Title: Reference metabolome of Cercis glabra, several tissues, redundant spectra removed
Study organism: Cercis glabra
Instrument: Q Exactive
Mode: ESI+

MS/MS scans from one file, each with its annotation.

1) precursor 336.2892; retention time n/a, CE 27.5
55.055	34 C4H7+
67.055	61 C5H7+
79.054	40 C6H7+
81.071	63 C6H9+
93.070	52 C7H9+
95.086	41 C7H11+
105.070	100 C8H9+
107.086	63 C8H11+
119.086	53 C9H11+
123.054	38
158.116	37
209.804	44
Identity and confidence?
Ion formula C21H38NO2+; adduct and structure open. Likely class: Steroids and steroid derivatives. Confidence 0.99.

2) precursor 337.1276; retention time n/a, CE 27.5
175.075	15 C11H11O2+
203.070	25 C12H11O3+
217.086	47 C13H13O3+
219.065	24 C12H11O4+
228.078	27 C14H12O3+•
231.101	20 C14H15O3+
233.080	53 C13H13O4+
235.060	21 C12H11O5+
243.101	25 C15H15O3+ loss of C2H6O4
244.073	17 C14H12O4+•
245.080	50 C14H13O4+ loss of C3H8O3
259.096	32 C15H15O4+ loss of C2H6O3
261.075	30 C14H13O5+ loss of C3H8O2
269.080	26 C16H13O4+ loss of CH8O3
279.086	30 C14H15O6+ loss of C3H6O
287.091	100 C16H15O5+ loss of CH6O2
319.117	62 C17H19O6+ loss of H2O
337.127	26 precursor
Annotation?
Likely formula C17H20O7 ([M+H]+, ion C17H21O7+). Confidence 0.81.

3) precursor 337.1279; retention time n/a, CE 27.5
175.075	19 C11H11O2+
203.071	23 C12H11O3+
217.086	55 C13H13O3+
219.065	26 C12H11O4+
228.077	27 C14H12O3+•
231.101	22 C14H15O3+
233.080	53 C13H13O4+
235.059	20 C12H11O5+
243.101	21 C15H15O3+ loss of C2H6O4
245.080	51 C14H13O4+ loss of C3H8O3
259.096	40 C15H15O4+ loss of C2H6O3
261.075	35 C14H13O5+ loss of C3H8O2
269.080	21 C16H13O4+ loss of CH8O3
272.068	19 C15H12O5+•
279.086	26 C14H15O6+ loss of C3H6O
287.091	100 C16H15O5+ loss of CH6O2
319.118	51 C17H19O6+ loss of H2O
337.128	28 precursor
Best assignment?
Likely formula C17H20O7 ([M+H]+, ion C17H21O7+). Confidence 0.81.

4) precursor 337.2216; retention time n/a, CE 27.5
55.055	28 C4H7+
67.055	86 C5H7+
69.071	30 C5H9+
71.050	32 C4H7O+
79.055	46 C6H7+
81.070	100 C6H9+
85.065	36 C5H9O+
91.055	31 C7H7+
93.070	62 C7H9+
95.086	68 C7H11+
105.070	27 C8H9+
107.086	40 C8H11+
109.102	23 C8H13+
119.086	30 C9H11+
121.101	40 C9H13+
135.117	45 C10H15+
265.179	44 C16H25O3+ loss of H8O4
283.190	63 C16H27O4+ loss of 3 H2O
Annotation?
Likely formula C16H32O7 ([M+H]+, ion C16H33O7+). Confidence 0.95.

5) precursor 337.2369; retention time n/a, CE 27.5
67.055	74 C5H7+
71.050	53 C4H7O+
81.070	69 C6H9+
91.054	30 C7H7+
93.070	34 C7H9+
95.049	57 C6H7O+
95.086	42 C7H11+
105.070	68 C8H9+
107.086	46 C8H11+
109.101	100 C8H13+
119.086	44 C9H11+
121.102	40 C9H13+
127.112	56 C8H15O+
133.101	35 C10H13+
145.101	40 C11H13+
147.116	43 C11H15+
155.107	31 C9H15O2+
301.217	29 C20H29O2+ loss of 2 H2O
Which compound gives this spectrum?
Ion formula C20H33O4+; adduct and structure open. Confidence 1.00.

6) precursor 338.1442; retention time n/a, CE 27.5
69.034	1
69.070	2
85.029	2
86.097	100 C5H12N+
130.123	1
132.102	40 C6H14NO2+
141.055	2
159.065	2
What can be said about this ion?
Best ion formula, uncertain: C13H24NO9+. Confidence 0.84.

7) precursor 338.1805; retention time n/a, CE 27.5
55.055	2
57.034	4 C3H5O+
67.055	2
69.034	3
71.086	2
81.070	9 C6H9+
83.050	43 C5H7O+
85.029	7 C4H5O2+
95.086	11 C7H11+
97.029	2
97.065	2
99.081	8 C6H11O+
113.096	62 C7H13O+
123.080	4 C8H11O+
123.117	2
141.091	100 C8H13O2+
159.101	25 C8H15O3+
What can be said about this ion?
Likely formula C14H24O8 ([M+NH4]+, ion C14H28NO8+). Confidence 0.94.

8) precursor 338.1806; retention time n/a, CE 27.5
55.055	3 C4H7+
57.034	4 C3H5O+
67.055	8 C5H7+
69.034	3 C4H5O+
69.071	18 C5H9+
73.065	2 C4H9O+
81.070	17 C6H9+
85.029	22 C4H5O2+
93.070	2
95.086	100 C7H11+
97.065	6
99.044	5
99.081	5
113.096	13 C7H13O+
115.076	12
123.080	34 C8H11O+
141.091	52 C8H13O2+
159.101	27 C8H15O3+
Annotation?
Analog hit: 2-Hydroxy-4-(2-hydroxyethyl)phenyl-beta-D-glucopyranoside | OCCc1ccc(OC2OC(CO)C(O)C(O)C2O)c(O)c1 | [M+NH4]+ | delta +4.0313 | +H4. 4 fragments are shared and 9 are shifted. Ion C14H28NO8+, neutral C14H24O8. Reads as four more hydrogens. The scaffold is a hypothesis.

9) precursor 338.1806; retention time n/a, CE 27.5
55.055	1
56.966	2
67.055	6 C5H7+
69.034	2
69.071	18 C5H9+
73.065	2
81.070	13 C6H9+
85.029	9 C4H5O2+
95.086	100 C7H11+
97.065	6 C6H9O+
99.045	2
99.081	5 C6H11O+
113.096	6 C7H13O+
115.075	15 C6H11O2+
123.080	26 C8H11O+
141.091	32 C8H13O2+
159.101	18 C8H15O3+
Which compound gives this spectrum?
Likely formula C14H24O8 ([M+NH4]+, ion C14H28NO8+). Confidence 0.99.

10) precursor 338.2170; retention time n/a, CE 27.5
55.055	6 C4H7+
57.034	4 C3H5O+
57.071	4 C4H9+
59.050	10 C3H7O+
67.055	13 C5H7+
69.034	4 C4H5O+
71.050	12 C4H7O+
79.055	5 C6H7+
81.070	100 C6H9+
83.086	8 C6H11+
85.029	17 C4H5O2+
95.086	12 C7H11+
97.029	5 C5H5O2+
99.081	49
123.117	69 C9H15+
141.091	5
141.127	13 C9H17O+
159.101	15
Identity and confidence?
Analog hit: 2-[(2E)-4-hydroxy-3,7-dimethylocta-2,6-dienoxy]-6-(hydroxymethyl)oxane-3,4,5-triol | CC(C)=CCC(O)C(C)=CCOC1OC(CO)C(O)C(O)C1O | [M+NH4]+ | delta -12.0000 | -C. 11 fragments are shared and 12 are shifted. So [M+NH4]+ of C15H28O7. The scaffold is a hypothesis.

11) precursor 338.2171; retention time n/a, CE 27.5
55.055	2 C4H7+
57.034	7 C3H5O+
57.071	4 C4H9+
59.050	20 C3H7O+
67.055	6 C5H7+
69.034	6 C4H5O+
71.050	14 C4H7O+
81.070	33 C6H9+
83.086	11 C6H11+
85.029	34 C4H5O2+
95.086	4 C7H11+
97.029	6 C5H5O2+
123.117	100 C9H15+
127.039	7 C6H7O3+
141.127	45 C9H17O+
145.050	7 C6H9O4+
163.060	4 C6H11O5+
303.049	3
Identity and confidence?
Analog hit: 2-[(2E)-4-hydroxy-3,7-dimethylocta-2,6-dienoxy]-6-(hydroxymethyl)oxane-3,4,5-triol | CC(C)=CCC(O)C(C)=CCOC1OC(CO)C(O)C(O)C1O | [M+NH4]+ | delta -12.0000 | -C. 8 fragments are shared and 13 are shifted. So [M+NH4]+ of C15H28O7. The link is tentative.

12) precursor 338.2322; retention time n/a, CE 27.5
91.055	36 C7H7+
93.070	31 C7H9+
95.086	33 C7H11+
105.070	38 C8H9+
107.086	27 C8H11+
119.086	78 C9H11+
121.101	39 C9H13+
131.086	41 C10H11+
133.101	54 C10H13+
145.101	100 C11H13+
147.080	32 C10H11O+
157.101	29 C12H13+
159.117	31 C12H15+
171.116	39 C13H15+
173.132	76 C13H17+
187.147	52 C14H19+
285.185	88 C19H25O2+ loss of 2 H2O + NH3
303.195	29 C19H27O3+ loss of H2O + NH3
Identity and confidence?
Likely formula C19H28O4 ([M+NH4]+, ion C19H32NO4+). Confidence 0.95.

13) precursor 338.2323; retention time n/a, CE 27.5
91.055	26 C7H7+
95.086	23 C7H11+
105.070	29 C8H9+
107.086	37 C8H11+
119.086	76 C9H11+
121.101	38 C9H13+
131.086	34 C10H11+
133.101	49 C10H13+
145.101	100 C11H13+
147.080	23 C10H11O+
147.117	30 C11H15+
159.117	26 C12H15+
171.117	31 C13H15+
173.132	57 C13H17+
187.148	44 C14H19+
205.158	28 C14H21O+
285.184	52 C19H25O2+ loss of 2 H2O + NH3
303.195	23 C19H27O3+ loss of H2O + NH3
Best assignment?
Likely formula C19H28O4 ([M+NH4]+, ion C19H32NO4+). Confidence 0.97.

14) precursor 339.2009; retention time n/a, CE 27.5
55.055	9 C4H7+
56.966	12
67.055	34 C5H7+
69.071	7 C5H9+
71.050	100 C4H7O+
81.070	84 C6H9+
85.029	9 C4H5O2+
85.065	17 C5H9O+
95.086	14 C7H11+
99.081	11 C6H11O+
115.075	8 C6H11O2+
123.117	26 C9H15+
141.091	7 C8H13O2+
141.127	69 C9H17O+
159.138	27 C9H19O2+
177.148	22 C9H21O3+
225.043	7
255.017	6
Best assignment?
Likely formula C15H30O8 ([M+H]+, ion C15H31O8+). Likely class: Fatty Acyls. Confidence 0.96.

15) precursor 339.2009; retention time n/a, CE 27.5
55.055	9 C4H7+
56.966	12
67.055	34 C5H7+
69.071	7 C5H9+
71.050	100 C4H7O+
81.070	84 C6H9+
85.029	9 C4H5O2+
85.065	17 C5H9O+
95.086	14 C7H11+
99.081	11 C6H11O+
115.075	8 C6H11O2+
123.117	26 C9H15+
141.091	7 C8H13O2+
141.127	69 C9H17O+
159.138	27 C9H19O2+
177.148	22 C9H21O3+
225.043	7
255.017	6
What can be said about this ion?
Likely formula C15H30O8 ([M+H]+, ion C15H31O8+). Likely class: Fatty Acyls. Confidence 0.96.

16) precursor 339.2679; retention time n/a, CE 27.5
67.055	16 C5H7+
81.070	42 C6H9+
91.055	25 C7H7+
93.070	61 C7H9+
95.086	41 C7H11+
105.070	78 C8H9+
107.086	21 C8H11+
119.086	100 C9H11+
121.101	23 C9H13+
131.085	25 C10H11+
133.101	24 C10H13+
145.101	39 C11H13+
147.117	17 C11H15+
157.101	25 C12H13+
159.117	44 C12H15+
171.117	17 C13H15+
187.148	22 C14H19+
339.268	20 precursor
Which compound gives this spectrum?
Ion formula C24H35O+; adduct and structure open. Confidence 0.97.

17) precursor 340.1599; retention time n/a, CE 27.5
55.019	7 C3H3O+
57.034	8 C3H5O+
61.029	7 C2H5O2+
69.034	42 C4H5O+
81.034	25 C5H5O+
85.029	100 C4H5O2+
87.008	51 C3H3O3+
97.029	31 C5H5O2+
97.101	11 C7H13+
99.044	12 C5H7O2+
105.018	45 C3H5O4+
109.029	24 C6H5O2+
127.039	47 C6H7O3+
143.106	9 C8H15O2+
145.049	16 C6H9O4+
159.029	11 C6H7O5+
178.049	9 C9H8NO3+
231.050	10
Identity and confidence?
Likely formula C13H22O9 ([M+NH4]+, ion C13H26NO9+). Confidence 0.97.
Chance of each structure for C13H22O9 [M+NH4]+: CCCCOC1OC(COC(=O)CC(=O)O)C(O)C(O)C1O (in silico), p=0.11; CC(C)COC1OC(COC(=O)CC(=O)O)C(O)C(O)C1O (in silico), p=0.03; not listed, p=0.86

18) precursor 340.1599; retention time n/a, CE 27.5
55.019	7 C3H3O+
57.034	9 C3H5O+
69.034	40 C4H5O+
73.029	6 C3H5O2+
81.034	29 C5H5O+
85.029	100 C4H5O2+
87.008	54 C3H3O3+
97.029	27 C5H5O2+
99.044	9 C5H7O2+
105.018	47 C3H5O4+
109.029	27 C6H5O2+
127.039	51 C6H7O3+
145.049	16 C6H9O4+
159.028	9 C6H7O5+
160.075	9 C10H10NO+
179.034	17 C9H7O4+
231.050	12
249.060	6
Annotation?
Likely formula C13H22O9 ([M+NH4]+, ion C13H26NO9+). Confidence 0.98.
Chance of each structure for C13H22O9 [M+NH4]+: CCCCOC1OC(COC(=O)CC(=O)O)C(O)C(O)C1O (in silico), p=0.11; CC(C)COC1OC(COC(=O)CC(=O)O)C(O)C(O)C1O (in silico), p=0.03; not listed, p=0.86

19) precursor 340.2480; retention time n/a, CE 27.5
55.019	13 C3H3O+
55.055	21 C4H7+
67.055	64 C5H7+
69.070	17 C5H9+
79.055	24 C6H7+
81.070	71 C6H9+
83.050	23 C5H7O+
85.065	11 C5H9O+
91.055	43 C7H7+
93.070	38 C7H9+
95.086	13 C7H11+
105.070	66 C8H9+
107.086	51 C8H11+
109.101	73 C8H13+
123.117	22 C9H15+
133.101	100 C10H13+
151.112	66 C10H15O+
183.138	19 C11H19O2+
What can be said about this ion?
Likely formula C19H30O4 ([M+NH4]+, ion C19H34NO4+). Confidence 0.95.

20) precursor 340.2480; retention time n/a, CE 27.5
55.055	31 C4H7+
67.055	91 C5H7+
69.071	22 C5H9+
79.055	41 C6H7+
81.070	91 C6H9+
83.050	30 C5H7O+
91.055	57 C7H7+
93.070	48 C7H9+
95.086	16 C7H11+
105.070	67 C8H9+
107.086	46 C8H11+
109.065	15 C7H9O+
109.101	83 C8H13+
123.117	19 C9H15+
133.101	100 C10H13+
151.112	70 C10H15O+
183.138	20 C11H19O2+
193.050	15
Identity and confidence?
Ion formula C19H34NO4+; adduct and structure open. Confidence 1.00.

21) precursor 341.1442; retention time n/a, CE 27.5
55.055	9 C4H7+
57.034	14 C3H5O+
69.034	9 C4H5O+
71.050	61 C4H7O+
73.065	6 C4H9O+
81.034	6 C5H5O+
83.050	15 C5H7O+
85.029	100 C4H5O2+
97.029	12 C5H5O2+
97.065	8 C6H9O+
99.044	7 C5H7O2+
116.071	8
125.060	6 C7H9O2+
129.054	15 C6H9O3+
143.070	8 C7H11O3+
144.065	23
162.075	14
179.033	7 C9H7O4+
Which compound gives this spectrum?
Likely formula C13H24O10 ([M+H]+, ion C13H25O10+). Confidence 0.98.
Chance of each structure for C13H24O10 [M+H]+: methyl 2-O-fucopyranosyl-galactoside, COC1OC(CO)C(O)C(O)C1OC1OC(C)C(O)C(O)C1O, p=0.07; COC1OC(CO)C(OC2OC(C)C(O)C(O)C2O)C(O)C1O, p=0.05; not listed, p=0.88

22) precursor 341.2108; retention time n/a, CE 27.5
67.055	14
81.071	12 C6H9+
91.055	15 C7H7+
93.070	21 C7H9+
95.086	34 C7H11+
105.070	18 C8H9+
107.086	12 C8H11+
119.086	14 C9H11+
123.080	19 C8H11O+
133.101	15 C10H13+
135.080	11 C9H11O+
145.101	12 C11H13+
151.075	100 C9H11O2+
189.091	16 C12H13O2+
191.106	18 C12H15O2+
229.122	9 C15H17O2+
257.153	9
341.211	12 precursor
What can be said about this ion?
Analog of 17alpha-Ethinylestradiol-3-methylether (C#CC1(O)CCC2C3CCc4cc(OC)ccc4C3CCC21C); mass difference +30.0106, +CH2O. (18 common, 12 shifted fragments) That gives C22H28O3 ([M+H]+). The formula is firmer than the structure.

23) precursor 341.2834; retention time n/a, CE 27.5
81.070	95 C6H9+
93.070	100 C7H9+
95.086	82 C7H11+
105.070	44 C8H9+
107.086	78 C8H11+
109.101	39 C8H13+
119.086	83 C9H11+
121.101	46 C9H13+
133.101	28 C10H13+
145.101	24 C11H13+
149.132	31 C11H17+
159.117	33 C12H15+
163.148	25 C12H19+
173.132	28 C13H17+
191.179	27 C14H23+
283.241	25
323.272	26
341.282	32 precursor
Best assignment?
Ion formula C24H37O+; adduct and structure open. Confidence 1.00.

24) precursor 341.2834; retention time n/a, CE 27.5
67.055	27 C5H7+
69.071	25 C5H9+
79.055	33 C6H7+
81.070	99 C6H9+
91.055	28 C7H7+
93.070	100 C7H9+
95.086	85 C7H11+
105.070	55 C8H9+
107.086	88 C8H11+
109.101	35 C8H13+
119.086	59 C9H11+
121.101	67 C9H13+
133.101	34 C10H13+
135.117	32 C10H15+
145.101	26 C11H13+
147.117	28 C11H15+
149.132	46 C11H17+
159.117	36 C12H15+
Annotation?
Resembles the [M+H-2H2O]+ spectrum of Protopanaxadiol (CC(C)=CCCC(C)(O)C1CCC2(C)C1C(O)CC1C3(C)CCC(O)C(C)(C)C3CCC12C, m/z 425.3778); the precursor differs by -C6H12. (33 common, 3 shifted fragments) Ion formula C24H37O+. Treat the relationship as a lead only.

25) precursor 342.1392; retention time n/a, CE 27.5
61.029	9 C2H5O2+
67.055	11 C5H7+
69.034	52 C4H5O+
81.034	25 C5H5O+
81.070	13 C6H9+
85.029	100 C4H5O2+
85.065	20 C5H9O+
87.008	54 C3H3O3+
97.029	28 C5H5O2+
99.044	11 C5H7O2+
99.081	12 C6H11O+
105.018	45 C3H5O4+
109.029	21 C6H5O2+
127.039	49 C6H7O3+
127.075	13 C7H11O2+
145.050	14 C6H9O4+
145.086	13 C7H13O3+
231.050	13 C9H11O7+
Identity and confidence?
Likely formula C12H20O10 ([M+NH4]+, ion C12H24NO10+). Confidence 0.99.

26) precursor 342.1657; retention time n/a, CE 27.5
57.034	13 C3H5O+
81.034	16 C5H5O+
81.070	24 C6H9+
85.029	28 C4H5O2+
99.081	26 C6H11O+
109.065	29 C7H9O+
111.056	39 C5H7N2O+
117.091	100 C6H13O2+
125.071	22 C6H9N2O+
126.055	12 C6H8NO2+
127.075	45 C7H11O2+
139.050	63 C6H7N2O2+
147.044	13 C9H7O2+
162.055	25 C9H8NO2+
163.096	23 C7H15O4+
167.118	26 C9H15N2O+
195.113	82 C10H15N2O2+
324.155	17 C15H22N3O5+ loss of H2O
Which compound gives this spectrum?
Likely formula C15H23N3O6 ([M+H]+, ion C15H24N3O6+). Confidence 0.78.

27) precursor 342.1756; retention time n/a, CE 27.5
57.034	14 C3H5O+
61.029	5 C2H5O2+
69.034	9 C4H5O+
71.050	5 C4H7O+
71.086	10 C5H11+
73.065	4
81.034	5 C5H5O+
81.070	27 C6H9+
85.029	28 C4H5O2+
85.065	4 C5H9O+
97.029	8 C5H5O2+
99.081	35 C6H11O+
109.065	36 C7H9O+
117.091	100 C6H13O2+
127.075	51 C7H11O2+
163.096	18 C7H15O4+
180.086	4
180.123	5 C7H18NO4+
Best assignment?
Likely formula C13H24O9 ([M+NH4]+, ion C13H28NO9+). Likely class: Fatty Acyls. Confidence 0.95.

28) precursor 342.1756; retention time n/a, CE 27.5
57.034	12 C3H5O+
69.034	7 C4H5O+
71.050	7 C4H7O+
71.086	5 C5H11+
81.034	4
81.070	8 C6H9+
85.029	20 C4H5O2+
97.029	6 C5H5O2+
99.081	23 C6H11O+
109.065	6 C7H9O+
117.091	100 C6H13O2+
127.039	4
127.075	7 C7H11O2+
127.112	3
163.096	10 C7H15O4+
179.033	5 C9H7O4+
180.037	8
180.123	3
Identity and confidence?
Likely formula C13H24O9 ([M+NH4]+, ion C13H28NO9+). Likely class: Fatty Acyls. Confidence 0.98.

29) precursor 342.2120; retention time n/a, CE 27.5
57.071	6 C4H9+
59.050	19 C3H7O+
61.029	3
69.034	4
81.034	1
85.029	20 C4H5O2+
86.097	1
87.081	9 C5H11O+
89.060	54 C4H9O2+
97.029	4 C5H5O2+
107.071	100 C4H11O3+
119.049	3
127.039	3
145.050	6 C6H9O4+
147.044	7 C9H7O2+
162.055	4 C9H8NO2+
163.132	9 C8H19O3+
269.122	3
Which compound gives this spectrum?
Likely formula C14H28O8 ([M+NH4]+, ion C14H32NO8+). Confidence 0.99.
